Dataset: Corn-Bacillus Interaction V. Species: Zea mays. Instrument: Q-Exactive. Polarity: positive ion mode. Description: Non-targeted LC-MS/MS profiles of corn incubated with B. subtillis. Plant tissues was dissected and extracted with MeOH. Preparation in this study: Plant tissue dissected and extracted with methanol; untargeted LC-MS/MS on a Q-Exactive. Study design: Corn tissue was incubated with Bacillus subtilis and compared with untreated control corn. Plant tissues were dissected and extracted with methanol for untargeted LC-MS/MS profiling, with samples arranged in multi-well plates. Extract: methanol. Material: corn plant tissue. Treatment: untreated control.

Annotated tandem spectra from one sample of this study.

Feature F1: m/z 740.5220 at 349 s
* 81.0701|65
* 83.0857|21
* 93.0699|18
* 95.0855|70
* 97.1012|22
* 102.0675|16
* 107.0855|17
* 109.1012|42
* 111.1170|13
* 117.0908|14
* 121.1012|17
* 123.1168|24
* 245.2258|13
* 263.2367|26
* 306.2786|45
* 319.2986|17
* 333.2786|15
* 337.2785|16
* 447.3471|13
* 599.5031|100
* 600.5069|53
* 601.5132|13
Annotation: Lipid: PE 36:4 (C41H74NO8P, [M+H]+).
Peak assignments: 81.0701 C6H9+; 83.0857 C6H11+; 93.0699 C7H9+; 95.0855 C7H11+; 97.1012 C7H13+; 107.0855 C8H11+; 109.1012 C8H13+; 111.1170 C8H15+; 117.0908 C6H13O2+; 121.1012 C9H13+; 123.1168 C9H15+; 245.2258 C18H29+; 263.2367 C18H31O+; 306.2786 C20H36NO+; 319.2986 C22H39O+; 333.2786 C22H37O2+; 337.2785 C24H35N+•; 447.3471 C28H47O4+; 599.5031 C39H67O4+ (C2H8NO4P lost)

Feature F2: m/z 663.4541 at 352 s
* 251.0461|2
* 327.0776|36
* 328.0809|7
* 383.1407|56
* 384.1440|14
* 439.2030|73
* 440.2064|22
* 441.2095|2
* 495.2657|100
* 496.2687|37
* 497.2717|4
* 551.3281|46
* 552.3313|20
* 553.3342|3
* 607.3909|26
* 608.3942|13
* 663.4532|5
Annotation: [M+H]+ of Tris(2,4-di-tert-butylphenyl)phosphate (C42H63O4P); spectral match. CC(C)(C)c1ccc(OP(=O)(Oc2ccc(C(C)(C)C)cc2C(C)(C)C)Oc2ccc(C(C)(C)C)cc2C(C)(C)C)c(C(C)(C)C)c1.
Peak assignments: 327.0776 C18H16O4P+; 383.1407 C22H24O4P+; 439.2030 C26H32O4P+; 495.2657 C30H40O4P+ (C12H24 lost); 551.3281 C34H48O4P+ (C8H16 lost); 607.3909 C38H56O4P+ (C4H8 lost); 663.4532 C42H64O4P+ (precursor)

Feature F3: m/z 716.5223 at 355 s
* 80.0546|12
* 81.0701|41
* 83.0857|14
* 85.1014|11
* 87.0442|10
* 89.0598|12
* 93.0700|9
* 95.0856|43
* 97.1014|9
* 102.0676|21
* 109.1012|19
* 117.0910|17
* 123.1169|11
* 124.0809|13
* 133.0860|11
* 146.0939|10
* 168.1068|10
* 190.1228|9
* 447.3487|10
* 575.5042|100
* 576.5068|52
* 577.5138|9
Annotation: Lipid: PE 34:2 (C39H74NO8P, [M+H]+).
Peak assignments: 81.0701 C6H9+; 83.0857 C6H11+; 85.1014 C6H13+; 87.0442 C4H7O2+; 93.0700 C7H9+; 95.0856 C7H11+; 97.1014 C7H13+; 109.1012 C8H13+; 117.0910 C6H13O2+; 123.1169 C9H15+; 190.1228 C12H16NO+; 447.3487 C28H47O4+; 575.5042 C37H67O4+ (C2H8NO4P lost)

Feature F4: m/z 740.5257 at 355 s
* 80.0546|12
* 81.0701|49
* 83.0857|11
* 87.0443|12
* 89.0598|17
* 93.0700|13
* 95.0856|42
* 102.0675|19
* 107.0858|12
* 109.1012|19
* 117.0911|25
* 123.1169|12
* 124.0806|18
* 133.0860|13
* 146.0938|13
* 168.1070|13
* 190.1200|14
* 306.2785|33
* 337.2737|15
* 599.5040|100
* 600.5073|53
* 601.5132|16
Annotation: Fragments are those of a phosphatidylethanolamine. Mass fits PE 36:4, C41H74NO8P, as [M+H]+. Sum composition; the individual chains are not resolved.
Peak assignments: 81.0701 C6H9+; 83.0857 C6H11+; 87.0443 C4H7O2+; 93.0700 C7H9+; 95.0856 C7H11+; 107.0858 C8H11+; 109.1012 C8H13+; 117.0911 C6H13O2+; 123.1169 C9H15+; 306.2785 C20H36NO+; 337.2737 C21H37O3+; 599.5040 C39H67O4+ (C2H8NO4P lost)

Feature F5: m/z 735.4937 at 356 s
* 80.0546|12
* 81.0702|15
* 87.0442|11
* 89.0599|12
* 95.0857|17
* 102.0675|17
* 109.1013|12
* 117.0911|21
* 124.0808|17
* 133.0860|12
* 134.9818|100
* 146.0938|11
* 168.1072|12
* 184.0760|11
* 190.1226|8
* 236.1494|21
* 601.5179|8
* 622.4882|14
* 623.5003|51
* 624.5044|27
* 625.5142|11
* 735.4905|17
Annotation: Composition C40H73NaO8P+; not identified further. Another ion of the same compound would help confirm this. Confidence 0.92.
Peak assignments: 81.0702 C6H9+; 87.0442 C4H7O2+; 95.0857 C7H11+; 109.1013 C8H13+; 117.0911 C6H13O2+; 134.9818 CH5NaO4P+; 625.5142 C39H70NaO4+ (CH3O4P lost); 735.4905 C40H73NaO8P+ (precursor)

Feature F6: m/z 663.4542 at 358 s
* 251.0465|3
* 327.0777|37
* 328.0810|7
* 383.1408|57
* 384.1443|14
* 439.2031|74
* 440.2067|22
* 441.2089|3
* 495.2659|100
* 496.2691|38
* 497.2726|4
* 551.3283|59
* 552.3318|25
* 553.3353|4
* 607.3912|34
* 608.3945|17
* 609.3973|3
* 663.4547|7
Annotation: Level 2: Tris(2,4-di-tert-butylphenyl)phosphate | C42H63O4P | [M+H]+ | CC(C)(C)c1ccc(OP(=O)(Oc2ccc(C(C)(C)C)cc2C(C)(C)C)Oc2ccc(C(C)(C)C)cc2C(C)(C)C)c(C(C)(C)C)c1.
Peak assignments: 327.0777 C18H16O4P+; 383.1408 C22H24O4P+; 439.2031 C26H32O4P+; 495.2659 C30H40O4P+ (C12H24 lost); 551.3283 C34H48O4P+ (C8H16 lost); 607.3912 C38H56O4P+ (C4H8 lost); 663.4547 C42H64O4P+ (precursor)

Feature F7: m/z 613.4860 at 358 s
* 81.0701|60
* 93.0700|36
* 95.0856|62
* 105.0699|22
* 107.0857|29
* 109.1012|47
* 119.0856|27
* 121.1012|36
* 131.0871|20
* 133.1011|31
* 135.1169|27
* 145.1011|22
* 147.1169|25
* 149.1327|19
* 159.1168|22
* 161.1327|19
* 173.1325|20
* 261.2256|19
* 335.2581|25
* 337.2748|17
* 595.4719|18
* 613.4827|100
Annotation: C39H65O5+; most likely C39H64O5 as [M+H]+. No structure assigned. Confidence 0.95.
Peak assignments: 81.0701 C6H9+; 93.0700 C7H9+; 95.0856 C7H11+; 105.0699 C8H9+; 107.0857 C8H11+; 109.1012 C8H13+; 119.0856 C9H11+; 121.1012 C9H13+; 133.1011 C10H13+; 135.1169 C10H15+; 145.1011 C11H13+; 147.1169 C11H15+; 149.1327 C11H17+; 159.1168 C12H15+; 161.1327 C12H17+; 173.1325 C13H17+; 335.2581 C21H35O3+; 337.2748 C21H37O3+; 595.4719 C39H63O4+ (H2O lost); 613.4827 C39H65O5+ (precursor)

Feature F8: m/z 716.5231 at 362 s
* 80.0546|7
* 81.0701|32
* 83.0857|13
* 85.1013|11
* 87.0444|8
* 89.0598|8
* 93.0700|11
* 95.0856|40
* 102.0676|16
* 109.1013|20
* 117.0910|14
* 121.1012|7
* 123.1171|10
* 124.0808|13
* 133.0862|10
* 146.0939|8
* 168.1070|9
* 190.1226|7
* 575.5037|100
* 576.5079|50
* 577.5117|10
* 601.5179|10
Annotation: [M+H]+ of PE 34:2, C39H74NO8P (rule-based lipid annotation). Only the total of carbons and double bonds is known.
Peak assignments: 81.0701 C6H9+; 83.0857 C6H11+; 85.1013 C6H13+; 87.0444 C4H7O2+; 93.0700 C7H9+; 95.0856 C7H11+; 109.1013 C8H13+; 117.0910 C6H13O2+; 121.1012 C9H13+; 123.1171 C9H15+; 190.1226 C12H16NO+; 575.5037 C37H67O4+ (C2H8NO4P lost)

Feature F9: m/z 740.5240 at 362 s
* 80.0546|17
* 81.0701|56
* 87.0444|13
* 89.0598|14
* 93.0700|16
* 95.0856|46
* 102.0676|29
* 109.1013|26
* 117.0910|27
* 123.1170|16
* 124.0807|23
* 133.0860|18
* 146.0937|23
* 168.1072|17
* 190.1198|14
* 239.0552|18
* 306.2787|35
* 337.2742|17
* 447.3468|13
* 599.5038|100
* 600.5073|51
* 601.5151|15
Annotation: Lipid: PE 36:4 (C41H74NO8P, [M+H]+).
Peak assignments: 81.0701 C6H9+; 87.0444 C4H7O2+; 93.0700 C7H9+; 95.0856 C7H11+; 109.1013 C8H13+; 117.0910 C6H13O2+; 123.1170 C9H15+; 306.2787 C20H36NO+; 337.2742 C21H37O3+; 447.3468 C28H47O4+; 599.5038 C39H67O4+ (C2H8NO4P lost)

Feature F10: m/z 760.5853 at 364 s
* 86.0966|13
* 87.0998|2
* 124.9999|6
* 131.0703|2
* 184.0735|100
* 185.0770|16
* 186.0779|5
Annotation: phosphatidylcholine; PC 34:1; C42H82NO8P; [M+H]+.
Peak assignments: 86.0966 C5H12N+; 124.9999 C2H6O4P+; 184.0735 C5H15NO4P+

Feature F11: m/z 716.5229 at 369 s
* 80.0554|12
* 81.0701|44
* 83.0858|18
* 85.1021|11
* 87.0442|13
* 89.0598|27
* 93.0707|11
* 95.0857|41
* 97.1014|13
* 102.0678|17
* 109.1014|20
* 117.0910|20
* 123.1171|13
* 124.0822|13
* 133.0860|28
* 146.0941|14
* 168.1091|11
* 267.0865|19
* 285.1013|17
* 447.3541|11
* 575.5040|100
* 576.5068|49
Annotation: phosphatidylethanolamine; PE 34:2; C39H74NO8P; [M+H]+. Sum composition; the individual chains are not resolved.
Peak assignments: 81.0701 C6H9+; 83.0858 C6H11+; 85.1021 C6H13+; 87.0442 C4H7O2+; 93.0707 C7H9+; 95.0857 C7H11+; 97.1014 C7H13+; 109.1014 C8H13+; 117.0910 C6H13O2+; 123.1171 C9H15+; 575.5040 C37H67O4+ (C2H8NO4P lost)

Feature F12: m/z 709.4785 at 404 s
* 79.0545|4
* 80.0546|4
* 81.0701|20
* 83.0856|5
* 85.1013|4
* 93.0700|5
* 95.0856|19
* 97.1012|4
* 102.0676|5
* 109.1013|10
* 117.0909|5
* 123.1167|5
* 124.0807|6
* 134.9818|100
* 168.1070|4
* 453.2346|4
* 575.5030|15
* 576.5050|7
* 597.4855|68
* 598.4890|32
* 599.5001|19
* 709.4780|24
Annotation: C38H71NaO8P+; most likely C38H71O8P as [M+Na]+. No structure assigned. Confidence 0.94.
Chance of each structure for C38H71O8P [M+Na]+: CCCCCC=CCC=CCCCCCCCC(=O)OC(COC(=O)CCCCCCCCCCCCCCC)COP(=O)(O)OC: 0.30; CCCCCC=CCC=CCCCCCCCC(=O)OCC(COP(=O)(O)OC)OC(=O)CCCCCCCCCCCCCCC (in silico): 0.05; CCCCCCC=CCC=CCCCCCCCC(=O)OC(COC(=O)CCCCCCCCCCCCCC)COP(=O)(O)OC: 0.04; CCCCCC=CCC=CCCCCCCCCCC(=O)OC(COC(=O)CCCCCCCCCCCCC)COP(=O)(O)OC: 0.03; other: 0.58
Peak assignments: 81.0701 C6H9+; 83.0856 C6H11+; 85.1013 C6H13+; 93.0700 C7H9+; 95.0856 C7H11+; 109.1013 C8H13+; 117.0909 C6H13O2+; 123.1167 C9H15+; 134.9818 CH5NaO4P+; 599.5001 C37H68NaO4+ (CH3O4P lost); 709.4780 C38H71NaO8P+ (precursor)

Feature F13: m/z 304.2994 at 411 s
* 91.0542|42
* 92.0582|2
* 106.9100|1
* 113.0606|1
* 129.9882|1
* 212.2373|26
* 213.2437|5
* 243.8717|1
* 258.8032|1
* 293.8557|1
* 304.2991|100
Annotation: [M]+ of C21H38N: Benzododecinium, CCCCCCCCCCCC[N+](C)(C)Cc1ccccc1, or an isomer much like it. Likely class: Benzene and substituted derivatives. Confidence 0.95.
Chance of each structure for C21H38N [M]+: Benzododecinium, CCCCCCCCCCCC[N+](C)(C)Cc1ccccc1: 0.95; other: 0.05
Peak assignments: 91.0542 C7H7+; 212.2373 C14H30N+ (C7H8 lost); 304.2991 C21H38N+ (precursor)

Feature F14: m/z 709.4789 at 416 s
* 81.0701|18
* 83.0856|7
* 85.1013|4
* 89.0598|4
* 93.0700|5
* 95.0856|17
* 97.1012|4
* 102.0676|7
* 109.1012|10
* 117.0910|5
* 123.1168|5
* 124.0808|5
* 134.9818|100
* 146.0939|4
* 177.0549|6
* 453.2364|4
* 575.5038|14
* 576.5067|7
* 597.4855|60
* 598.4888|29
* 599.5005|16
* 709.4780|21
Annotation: C38H71NaO8P+; most likely C38H71O8P as [M+Na]+. No structure assigned. Likely class: Glycerophospholipids. Confidence 0.94.
Chance of each structure for C38H71O8P [M+Na]+: CCCCCC=CCC=CCCCCCCCC(=O)OC(COC(=O)CCCCCCCCCCCCCCC)COP(=O)(O)OC: 0.30; CCCCCC=CCC=CCCCCCCCC(=O)OCC(COP(=O)(O)OC)OC(=O)CCCCCCCCCCCCCCC (in silico): 0.05; CCCCCCC=CCC=CCCCCCCCC(=O)OC(COC(=O)CCCCCCCCCCCCCC)COP(=O)(O)OC: 0.04; CCCCCC=CCC=CCCCCCCCCCC(=O)OC(COC(=O)CCCCCCCCCCCCC)COP(=O)(O)OC: 0.03; other: 0.58
Peak assignments: 81.0701 C6H9+; 83.0856 C6H11+; 85.1013 C6H13+; 93.0700 C7H9+; 95.0856 C7H11+; 109.1012 C8H13+; 117.0910 C6H13O2+; 123.1168 C9H15+; 134.9818 CH5NaO4P+; 177.0549 C10H9O3+; 453.2364 C22H39NaO6P+; 599.5005 C37H68NaO4+ (CH3O4P lost); 709.4780 C38H71NaO8P+ (precursor)

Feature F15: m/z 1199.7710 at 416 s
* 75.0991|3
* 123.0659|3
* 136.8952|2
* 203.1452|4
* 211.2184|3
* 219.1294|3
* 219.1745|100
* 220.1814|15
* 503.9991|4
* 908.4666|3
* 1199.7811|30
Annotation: [M+Na]+ of C73H108O12: Antioxidant 1010, CC(C)(C)c1cc(CCC(=O)OCC(COC(=O)CCc2cc(C(C)(C)C)c(O)c(C(C)(C)C)c2)(COC(=O)CCc2cc(C(C)(C)C)c(O)c(C(C)(C)C)c2)COC(=O)CCc2cc(C(C)(C)C)c(O)c(C(C)(C)C)c2)cc(C(C)(C)C)c1O. Confidence 0.94.
Chance of each structure for C73H108O12 [M+Na]+: Antioxidant 1010, CC(C)(C)c1cc(CCC(=O)OCC(COC(=O)CCc2cc(C(C)(C)C)c(O)c(C(C)(C)C)c2)(COC(=O)CCc2cc(C(C)(C)C)c(O)c(C(C)(C)C)c2)COC(=O)CCc2cc(C(C)(C)C)c(O)c(C(C)(C)C)c2)cc(C(C)(C)C)c1O: 0.94; other: 0.06
Peak assignments: 219.1745 C15H23O+ (piece *Cc1cc(C(C)(C)C)c(O)c(C(C)(C)C)c1); 220.1814 C15H24O+•; 1199.7811 C73H108NaO12+ (precursor)

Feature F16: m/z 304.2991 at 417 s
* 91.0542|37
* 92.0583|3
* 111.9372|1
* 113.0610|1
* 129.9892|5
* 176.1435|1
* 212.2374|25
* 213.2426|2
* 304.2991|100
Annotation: [M]+ of C21H38N: Benzododecinium, CCCCCCCCCCCC[N+](C)(C)Cc1ccccc1, or an isomer much like it. Likely class: Benzene and substituted derivatives. Confidence 0.94.
Chance of each structure for C21H38N [M]+: Benzododecinium, CCCCCCCCCCCC[N+](C)(C)Cc1ccccc1: 0.94; other: 0.06
Peak assignments: 91.0542 C7H7+; 212.2374 C14H30N+ (C7H8 lost); 304.2991 C21H38N+ (precursor)
